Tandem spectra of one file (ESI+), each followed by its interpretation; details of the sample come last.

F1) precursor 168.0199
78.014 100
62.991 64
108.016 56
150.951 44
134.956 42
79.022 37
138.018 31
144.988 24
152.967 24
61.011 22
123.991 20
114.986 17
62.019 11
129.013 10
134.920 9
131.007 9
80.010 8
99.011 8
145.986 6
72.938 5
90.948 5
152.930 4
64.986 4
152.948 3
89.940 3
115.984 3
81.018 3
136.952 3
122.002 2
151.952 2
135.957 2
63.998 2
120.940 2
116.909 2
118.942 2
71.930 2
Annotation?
Unknown. Retention time: 1.0 min.

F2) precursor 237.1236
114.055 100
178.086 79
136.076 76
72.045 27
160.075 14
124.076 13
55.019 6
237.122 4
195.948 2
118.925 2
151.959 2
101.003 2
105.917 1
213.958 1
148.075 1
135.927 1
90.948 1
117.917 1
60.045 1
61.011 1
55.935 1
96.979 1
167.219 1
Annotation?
Ion C12H17N2O3+, likely [M+H]+ of C12H16N2O3; structure open. Likely class: Organooxygen compounds. Retention time: 1.2 min.
Structure candidates for C12H16N2O3 [M+H]+, most likely first: 0.38 N1-Acetyl-5-methoxykynuramine, COc1ccc(N)c(C(=O)CCNC(C)=O)c1 | 0.62 other
Peak formulas, by exact mass: m/z 55.019 C3H3O+ (loss of C9H14N2O2) | m/z 72.045 C3H6NO+ (loss of C9H11NO2) | m/z 114.055 C5H8NO2+ (loss of C7H9NO) | m/z 124.076 C7H10NO+ (loss of C5H7NO2) | m/z 136.076 C8H10NO+ (loss of C4H7NO2) | m/z 160.075 C10H10NO+ (loss of C2H7NO2) | m/z 178.086 C10H12NO2+ (loss of C2H5NO) | m/z 237.122 C12H17N2O3+ (precursor)

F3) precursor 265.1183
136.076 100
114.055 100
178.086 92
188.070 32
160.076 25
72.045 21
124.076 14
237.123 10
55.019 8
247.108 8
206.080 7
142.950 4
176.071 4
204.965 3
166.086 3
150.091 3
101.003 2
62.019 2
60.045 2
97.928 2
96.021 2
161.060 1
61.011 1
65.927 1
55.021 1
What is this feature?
[M+H]+, C13H16N2O4, COc1ccc(NC=O)c(C(=O)CCNC(C)=O)c1, N-gamma-Acetyl-N-2-formyl-5-methoxykynurenamine [level 2]. Retention time: 1.4 min.
Peak formulas, by exact mass: m/z 55.019 C3H3O+ | m/z 60.045 C2H6NO+ | m/z 72.045 C3H6NO+ (loss of C10H11NO3) | m/z 114.055 C5H8NO2+ from *C(=O)CCNC(C)=O | m/z 124.076 C7H10NO+ (loss of C6H7NO3) | m/z 136.076 C8H10NO+ (loss of C5H7NO3) | m/z 150.091 C9H12NO+ (loss of C4H5NO3) | m/z 160.076 C10H10NO+ (loss of C3H7NO3) | m/z 161.060 C10H9O2+ (loss of C3H8N2O2) | m/z 166.086 C9H12NO2+ (loss of C4H5NO2) | m/z 176.071 C10H10NO2+ (loss of C3H7NO2) | m/z 178.086 C10H12NO2+ (loss of C3H5NO2) | m/z 188.070 C11H10NO2+ (loss of C2H7NO2) | m/z 206.080 C11H12NO3+ from *CCC(=O)c1cc(OC)ccc1NC=O | m/z 237.123 C12H17N2O3+ (loss of CO) | m/z 247.108 C13H15N2O3+ (loss of H2O)

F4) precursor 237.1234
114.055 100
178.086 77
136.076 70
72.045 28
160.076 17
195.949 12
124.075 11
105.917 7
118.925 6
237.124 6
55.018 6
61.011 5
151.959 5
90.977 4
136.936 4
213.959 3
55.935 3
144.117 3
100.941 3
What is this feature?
Ion C12H17N2O3+, likely [M+H]+ of C12H16N2O3; structure open. Likely class: Organooxygen compounds. Retention time: 1.4 min.
Structure candidates for C12H16N2O3 [M+H]+, most likely first: 0.38 N1-Acetyl-5-methoxykynuramine, COc1ccc(N)c(C(=O)CCNC(C)=O)c1 | 0.62 other
Peak formulas, by exact mass: m/z 55.018 C3H3O+ (loss of C9H14N2O2) | m/z 72.045 C3H6NO+ (loss of C9H11NO2) | m/z 114.055 C5H8NO2+ (loss of C7H9NO) | m/z 124.075 C7H10NO+ (loss of C5H7NO2) | m/z 136.076 C8H10NO+ (loss of C4H7NO2) | m/z 160.076 C10H10NO+ (loss of C2H7NO2) | m/z 178.086 C10H12NO2+ (loss of C2H5NO) | m/z 237.124 C12H17N2O3+ (precursor)

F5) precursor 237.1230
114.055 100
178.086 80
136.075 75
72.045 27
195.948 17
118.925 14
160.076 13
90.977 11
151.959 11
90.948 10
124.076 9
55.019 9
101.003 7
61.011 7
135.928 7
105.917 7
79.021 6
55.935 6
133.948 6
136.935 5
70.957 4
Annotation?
Ion C12H17N2O3+, likely [M+H]+ of C12H16N2O3; structure open. Likely class: Organooxygen compounds. Retention time: 1.5 min.
Structure candidates for C12H16N2O3 [M+H]+, most likely first: 0.38 N1-Acetyl-5-methoxykynuramine, COc1ccc(N)c(C(=O)CCNC(C)=O)c1 | 0.62 other
Peak formulas, by exact mass: m/z 55.019 C3H3O+ (loss of C9H14N2O2) | m/z 72.045 C3H6NO+ (loss of C9H11NO2) | m/z 114.055 C5H8NO2+ (loss of C7H9NO) | m/z 124.076 C7H10NO+ (loss of C5H7NO2) | m/z 136.075 C8H10NO+ (loss of C4H7NO2) | m/z 160.076 C10H10NO+ (loss of C2H7NO2) | m/z 178.086 C10H12NO2+ (loss of C2H5NO)

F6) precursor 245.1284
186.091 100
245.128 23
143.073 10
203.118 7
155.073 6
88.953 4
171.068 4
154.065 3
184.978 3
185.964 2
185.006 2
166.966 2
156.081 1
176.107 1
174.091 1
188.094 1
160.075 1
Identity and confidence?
The ion is C14H17N2O2+. Retention time: 1.6 min.
Peak formulas, by exact mass: m/z 143.073 C10H9N+• | m/z 186.091 C12H12NO+ (loss of C2H5NO) | m/z 203.118 C12H15N2O+ (loss of C2H2O) | m/z 245.128 C14H17N2O2+ (precursor)

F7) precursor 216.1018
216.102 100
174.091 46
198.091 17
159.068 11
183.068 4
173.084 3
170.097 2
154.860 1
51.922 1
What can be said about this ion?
Ion C13H14NO2+, likely [M+H]+ of C13H13NO2; structure open. Retention time: 1.8 min.
Peak formulas, by exact mass: m/z 159.068 C10H9NO+• | m/z 174.091 C11H12NO+ (loss of C2H2O) | m/z 198.091 C13H12NO+ (loss of H2O) | m/z 216.102 C13H14NO2+ (precursor)

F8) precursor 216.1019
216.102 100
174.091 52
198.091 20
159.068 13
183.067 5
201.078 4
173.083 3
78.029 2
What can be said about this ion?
Ion C13H14NO2+, likely [M+H]+ of C13H13NO2; structure open. Retention time: 1.8 min.
Peak formulas, by exact mass: m/z 159.068 C10H9NO+• | m/z 174.091 C11H12NO+ (loss of C2H2O) | m/z 198.091 C13H12NO+ (loss of H2O) | m/z 216.102 C13H14NO2+ (precursor)

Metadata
Instrument: LTQ Orbitrap
Preparation in this study: Pure compounds analysed by LC-MS/MS on an LTQ Orbitrap in positive ion mode.
This injection: run type: standard; material: pure plant-isolated natural compound; method: LTQ Orbitrap, positive mode
Project: MSMS-Chooser-[PF078-Stds-01]
